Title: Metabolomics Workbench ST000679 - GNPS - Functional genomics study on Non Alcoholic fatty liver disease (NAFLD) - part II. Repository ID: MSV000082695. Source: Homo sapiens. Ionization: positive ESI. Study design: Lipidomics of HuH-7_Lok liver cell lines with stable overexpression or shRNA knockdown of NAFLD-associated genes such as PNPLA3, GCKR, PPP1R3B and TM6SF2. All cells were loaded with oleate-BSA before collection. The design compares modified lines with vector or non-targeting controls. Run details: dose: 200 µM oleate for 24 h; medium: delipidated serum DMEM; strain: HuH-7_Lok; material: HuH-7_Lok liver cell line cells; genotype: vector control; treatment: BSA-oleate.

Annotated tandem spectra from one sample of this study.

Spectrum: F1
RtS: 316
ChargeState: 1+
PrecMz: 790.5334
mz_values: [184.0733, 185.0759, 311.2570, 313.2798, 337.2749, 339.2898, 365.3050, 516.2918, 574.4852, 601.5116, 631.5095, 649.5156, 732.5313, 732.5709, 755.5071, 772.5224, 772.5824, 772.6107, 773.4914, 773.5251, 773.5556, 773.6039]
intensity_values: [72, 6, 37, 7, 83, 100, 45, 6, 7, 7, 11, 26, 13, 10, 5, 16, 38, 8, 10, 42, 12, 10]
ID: The ion is best explained as C45H77NO8P+.
Peak assignments: 184.0733: C5H15NO4P+; 311.2570: C19H35O3+; 337.2749: C21H37O3+; 339.2898: C21H39O3+; 365.3050: C23H41O3+; 574.4852: C36H64NO4+; 732.5313: C43H75NO6P+ (C2H2O2 lost); 772.5224: C45H75NO7P+ (H2O lost)

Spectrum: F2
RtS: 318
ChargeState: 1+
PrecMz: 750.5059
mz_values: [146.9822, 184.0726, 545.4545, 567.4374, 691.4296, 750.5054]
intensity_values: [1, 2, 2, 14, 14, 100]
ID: Likely formula C40H74NO8P ([M+Na]+, ion C40H74NNaO8P+).
Peak assignments: 146.9822: C2H5NaO4P+; 691.4296: C37H65NaO8P+ (C3H9N lost); 750.5054: C40H74NNaO8P+ (precursor)

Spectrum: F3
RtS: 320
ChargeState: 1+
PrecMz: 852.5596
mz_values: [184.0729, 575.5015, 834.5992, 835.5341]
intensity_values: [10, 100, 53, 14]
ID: Likely formula C43H79O13P ([M+NH4]+, ion C43H83NO13P+). Class: Glycerophospholipids.
Peak assignments: 184.0729: C5H15NO4P+; 575.5015: C37H67O4+; 835.5341: C43H80O13P+ (NH3 lost)

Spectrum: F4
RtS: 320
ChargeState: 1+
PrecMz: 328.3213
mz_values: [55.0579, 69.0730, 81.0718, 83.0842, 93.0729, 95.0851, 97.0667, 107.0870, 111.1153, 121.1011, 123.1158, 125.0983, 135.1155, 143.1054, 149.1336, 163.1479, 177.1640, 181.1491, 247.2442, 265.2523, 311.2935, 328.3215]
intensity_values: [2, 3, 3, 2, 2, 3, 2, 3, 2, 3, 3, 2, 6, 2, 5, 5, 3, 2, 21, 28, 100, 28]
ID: Composition C20H42NO2+; not identified further. Another ion of the same compound would help confirm this.
Peak assignments: 163.1479: C12H19+; 265.2523: C18H33O+ (C2H9NO lost); 311.2935: C20H39O2+ (NH3 lost); 328.3215: C20H42NO2+ (precursor)

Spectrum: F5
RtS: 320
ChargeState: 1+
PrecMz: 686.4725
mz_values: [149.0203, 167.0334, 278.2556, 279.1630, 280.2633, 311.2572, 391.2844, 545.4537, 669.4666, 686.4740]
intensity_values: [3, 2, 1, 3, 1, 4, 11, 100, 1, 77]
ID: [M+H]+ of PE 32:3, C37H68NO8P (rule-based lipid annotation).
Peak assignments: 391.2844: C24H39O4+; 545.4537: C35H61O4+; 686.4740: C37H69NO8P+ (precursor)

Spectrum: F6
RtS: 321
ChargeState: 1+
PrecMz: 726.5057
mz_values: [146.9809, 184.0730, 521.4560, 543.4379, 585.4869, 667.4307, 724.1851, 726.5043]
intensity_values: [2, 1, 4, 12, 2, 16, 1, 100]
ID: Composition C38H74NNaO8P+; not identified further. Class: Glycerophospholipids.
Peak assignments: 146.9809: C2H5NaO4P+; 585.4869: C36H66NaO4+; 667.4307: C35H65NaO8P+ (C3H9N lost); 726.5043: C38H74NNaO8P+ (precursor)

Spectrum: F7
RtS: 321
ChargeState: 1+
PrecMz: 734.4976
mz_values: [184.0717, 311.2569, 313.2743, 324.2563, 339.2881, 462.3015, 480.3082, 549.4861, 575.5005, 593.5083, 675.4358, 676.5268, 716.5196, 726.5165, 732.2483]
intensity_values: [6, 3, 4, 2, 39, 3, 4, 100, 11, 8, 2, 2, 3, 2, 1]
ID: Fragments are those of a phosphatidylserine. Mass fits PS 32:1, C38H72NO10P, as [M+H]+.
Peak assignments: 339.2881: C21H39O3+; 549.4861: C35H65O4+; 575.5005: C37H67O4+; 593.5083: C37H70O3P+

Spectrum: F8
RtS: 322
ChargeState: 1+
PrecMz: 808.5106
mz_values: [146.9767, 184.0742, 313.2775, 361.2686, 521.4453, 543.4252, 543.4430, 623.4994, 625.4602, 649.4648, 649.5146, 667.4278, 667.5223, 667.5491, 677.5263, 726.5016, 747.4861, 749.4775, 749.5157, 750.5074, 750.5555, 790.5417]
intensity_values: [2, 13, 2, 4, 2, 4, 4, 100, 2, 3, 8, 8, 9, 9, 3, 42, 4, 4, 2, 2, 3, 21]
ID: phosphatidylserine; PS 38:6; C44H74NO10P; [M+H]+.
Peak assignments: 667.5223: C43H72O3P+

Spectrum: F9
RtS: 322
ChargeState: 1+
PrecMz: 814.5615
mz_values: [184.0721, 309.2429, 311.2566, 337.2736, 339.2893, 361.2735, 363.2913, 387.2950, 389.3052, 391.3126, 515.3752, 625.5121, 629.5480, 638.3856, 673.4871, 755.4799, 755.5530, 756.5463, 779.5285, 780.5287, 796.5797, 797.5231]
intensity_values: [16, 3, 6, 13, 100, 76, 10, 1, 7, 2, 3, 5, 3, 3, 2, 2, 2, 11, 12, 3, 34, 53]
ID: Likely formula C44H77O10P ([M+NH4]+, ion C44H81NO10P+). Class: Glycerophospholipids.
Peak assignments: 184.0721: C5H15NO4P+; 311.2566: C19H35O3+; 337.2736: C21H37O3+; 339.2893: C21H39O3+; 361.2735: C23H37O3+; 389.3052: C25H41O3+

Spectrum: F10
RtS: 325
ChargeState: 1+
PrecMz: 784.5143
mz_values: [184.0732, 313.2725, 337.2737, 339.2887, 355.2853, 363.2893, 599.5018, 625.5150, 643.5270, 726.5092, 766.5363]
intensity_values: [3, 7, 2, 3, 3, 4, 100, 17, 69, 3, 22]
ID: [M+H]+ of PS 36:4, C42H74NO10P (rule-based lipid annotation).
Peak assignments: 313.2725: C19H37O3+; 599.5018: C39H67O4+; 625.5150: C41H69O4+; 643.5270: C41H71O5+

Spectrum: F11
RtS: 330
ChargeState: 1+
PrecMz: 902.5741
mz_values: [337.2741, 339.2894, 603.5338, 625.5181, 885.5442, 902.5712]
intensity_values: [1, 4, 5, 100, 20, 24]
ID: [M+NH4]+ of PI 38:5, C47H81O13P (rule-based lipid annotation). Sum composition; the individual chains are not resolved.
Peak assignments: 603.5338: C39H71O4+; 885.5442: C47H82O13P+ (NH3 lost); 902.5712: C47H85NO13P+ (precursor)

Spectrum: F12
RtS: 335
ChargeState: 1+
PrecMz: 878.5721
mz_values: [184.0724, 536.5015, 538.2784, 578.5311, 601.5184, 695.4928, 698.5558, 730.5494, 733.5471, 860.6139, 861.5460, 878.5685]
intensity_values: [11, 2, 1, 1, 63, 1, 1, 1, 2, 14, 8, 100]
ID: phosphatidylinositol; PI 36:3; C45H81O13P; [M+NH4]+.
Peak assignments: 601.5184: C39H69O4+; 861.5460: C45H82O13P+ (NH3 lost); 878.5685: C45H85NO13P+ (precursor)

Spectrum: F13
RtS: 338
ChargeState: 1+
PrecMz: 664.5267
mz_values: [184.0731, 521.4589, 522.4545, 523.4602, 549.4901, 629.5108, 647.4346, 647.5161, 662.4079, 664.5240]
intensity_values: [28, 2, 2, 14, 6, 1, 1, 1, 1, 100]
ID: Lipid: PC O-28:0 (C36H74NO7P, [M+H]+).
Peak assignments: 184.0731: C5H15NO4P+; 521.4589: C33H61O4+; 549.4901: C35H65O4+; 664.5240: C36H75NO7P+ (precursor)

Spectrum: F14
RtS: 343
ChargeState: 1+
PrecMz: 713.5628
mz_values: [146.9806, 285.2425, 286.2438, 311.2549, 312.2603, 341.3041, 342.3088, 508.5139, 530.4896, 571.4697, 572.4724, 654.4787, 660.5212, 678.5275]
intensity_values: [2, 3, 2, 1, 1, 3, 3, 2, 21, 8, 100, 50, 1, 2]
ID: [M+Na]+ of SM 33:0;O2, C38H79N2O6P.

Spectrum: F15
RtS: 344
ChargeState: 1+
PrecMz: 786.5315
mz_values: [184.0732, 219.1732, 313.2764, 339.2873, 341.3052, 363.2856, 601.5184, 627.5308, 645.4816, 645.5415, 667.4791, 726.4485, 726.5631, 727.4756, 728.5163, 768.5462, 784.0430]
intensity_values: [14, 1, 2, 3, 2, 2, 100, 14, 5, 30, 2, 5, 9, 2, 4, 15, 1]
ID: Level 3: PS 36:3 | C42H76NO10P | [M+H]+.
Peak assignments: 601.5184: C39H69O4+; 627.5308: C41H71O4+; 645.5415: C41H73O5+

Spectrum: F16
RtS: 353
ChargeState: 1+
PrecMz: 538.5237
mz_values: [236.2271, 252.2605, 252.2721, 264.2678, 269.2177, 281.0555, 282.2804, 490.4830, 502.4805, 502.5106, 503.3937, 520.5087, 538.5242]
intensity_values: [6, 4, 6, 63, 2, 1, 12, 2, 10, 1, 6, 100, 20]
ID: Likely formula C34H67NO3 ([M+H]+, ion C34H68NO3+). Class: Sphingolipids.
Peak assignments: 264.2678: C18H34N+; 282.2804: C18H36NO+; 520.5087: C34H66NO2+ (H2O lost); 538.5242: C34H68NO3+ (precursor)

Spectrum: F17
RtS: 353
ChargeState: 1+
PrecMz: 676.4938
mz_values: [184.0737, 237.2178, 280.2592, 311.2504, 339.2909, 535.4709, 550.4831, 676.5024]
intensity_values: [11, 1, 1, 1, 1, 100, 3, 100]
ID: Formula only (level 4): ion C36H71NO8P+; adduct uncertain.
Peak assignments: 184.0737: C5H15NO4P+; 535.4709: C34H63O4+

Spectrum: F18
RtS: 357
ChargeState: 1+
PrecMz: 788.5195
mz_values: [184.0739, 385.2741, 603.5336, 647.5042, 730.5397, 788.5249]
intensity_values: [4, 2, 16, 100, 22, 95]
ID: phosphatidylethanolamine; PE 40:8; C45H74NO8P; [M+H]+. Only the total of carbons and double bonds is known.
Peak assignments: 603.5336: C39H71O4+; 647.5042: C43H67O4+; 788.5249: C45H75NO8P+ (precursor)

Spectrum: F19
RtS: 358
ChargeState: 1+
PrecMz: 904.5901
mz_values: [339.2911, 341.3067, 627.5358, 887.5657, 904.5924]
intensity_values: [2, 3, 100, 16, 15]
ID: Likely formula C47H83O13P ([M+NH4]+, ion C47H87NO13P+). Class: Glycerophospholipids.
Peak assignments: 627.5358: C41H71O4+; 887.5657: C47H84O13P+ (NH3 lost); 904.5924: C47H87NO13P+ (precursor)

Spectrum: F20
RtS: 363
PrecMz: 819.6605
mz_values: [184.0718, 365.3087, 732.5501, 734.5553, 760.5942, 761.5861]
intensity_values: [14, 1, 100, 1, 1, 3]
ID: No confident match or formula.

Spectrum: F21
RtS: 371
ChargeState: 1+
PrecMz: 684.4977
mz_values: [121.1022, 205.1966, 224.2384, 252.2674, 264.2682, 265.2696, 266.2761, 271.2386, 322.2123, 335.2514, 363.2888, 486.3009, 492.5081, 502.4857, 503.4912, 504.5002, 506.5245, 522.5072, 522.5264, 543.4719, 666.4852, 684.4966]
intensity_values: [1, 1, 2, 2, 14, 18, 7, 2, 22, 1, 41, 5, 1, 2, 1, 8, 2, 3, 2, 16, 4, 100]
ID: Likely formula C38H70NO7P ([M+H]+, ion C38H71NO7P+). Class: Glycerophospholipids.
Peak assignments: 224.2384: C15H30N+; 252.2674: C17H34N+; 264.2682: C18H34N+; 322.2123: C15H33NO4P+; 363.2888: C23H39O3+; 502.4857: C30H64NO4+; 522.5264: C34H68NO2+; 666.4852: C38H69NO6P+ (H2O lost); 684.4966: C38H71NO7P+ (precursor)

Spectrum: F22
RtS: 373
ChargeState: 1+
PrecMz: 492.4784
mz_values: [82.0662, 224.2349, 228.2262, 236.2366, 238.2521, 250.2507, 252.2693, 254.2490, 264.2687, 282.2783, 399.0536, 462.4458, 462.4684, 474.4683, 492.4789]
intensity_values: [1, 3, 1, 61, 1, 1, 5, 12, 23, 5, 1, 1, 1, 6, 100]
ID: Composition C32H62NO2+; not identified further. Class: Sphingolipids.
Peak assignments: 236.2366: C16H30N+; 252.2693: C17H34N+; 254.2490: C16H32NO+; 264.2687: C18H34N+; 282.2783: C18H36NO+; 474.4683: C32H60NO+ (H2O lost); 492.4789: C32H62NO2+ (precursor)

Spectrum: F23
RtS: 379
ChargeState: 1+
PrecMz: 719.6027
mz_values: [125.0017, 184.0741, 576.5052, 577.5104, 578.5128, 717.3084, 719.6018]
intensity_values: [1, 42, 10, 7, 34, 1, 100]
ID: Lipid: SM 35:0;O2 (C40H83N2O6P, [M+H]+).
Peak assignments: 184.0741: C5H15NO4P+; 719.6018: C40H84N2O6P+ (precursor)

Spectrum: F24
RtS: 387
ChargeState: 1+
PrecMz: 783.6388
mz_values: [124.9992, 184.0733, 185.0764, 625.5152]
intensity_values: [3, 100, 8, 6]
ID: Likely formula C45H87N2O6P ([M+H]+, ion C45H88N2O6P+). Class: Sphingolipids.
Peak assignments: 184.0733: C5H15NO4P+

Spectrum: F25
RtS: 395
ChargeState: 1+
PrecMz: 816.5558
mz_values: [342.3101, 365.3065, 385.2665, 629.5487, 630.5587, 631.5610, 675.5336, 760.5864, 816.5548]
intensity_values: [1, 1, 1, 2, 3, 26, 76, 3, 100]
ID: PE 42:8, C47H78NO8P, [M+H]+; phosphatidylethanolamine by its class-specific fragments.
Peak assignments: 675.5336: C45H71O4+; 816.5548: C47H79NO8P+ (precursor)
